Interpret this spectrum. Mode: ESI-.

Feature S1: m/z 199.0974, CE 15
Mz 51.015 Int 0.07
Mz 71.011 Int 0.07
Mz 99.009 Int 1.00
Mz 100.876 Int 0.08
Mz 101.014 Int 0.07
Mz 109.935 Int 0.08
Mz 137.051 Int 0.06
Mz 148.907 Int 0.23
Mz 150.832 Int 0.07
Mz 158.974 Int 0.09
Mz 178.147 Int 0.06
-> Composition C10H15O4-; not identified further. Elutes at 358 s.
Possible structures for C10H16O4 [M-H]- (probability): 4-cyclohexyloxy-4-oxobutanoic acid, O=C(O)CCC(=O)OC1CCCCC1, p=4%; 3-(4-hydroxy-4-methylpentoxy)-2H-furan-5-one, CC(C)(O)CCCOC1=CC(=O)OC1, p=3%; 4-hex-5-enoxy-4-oxobutanoic acid, C=CCCCCOC(=O)CCC(=O)O (in silico), p=3%; none of these, p=90%

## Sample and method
MS platform: Waters SYNAPT G2-S
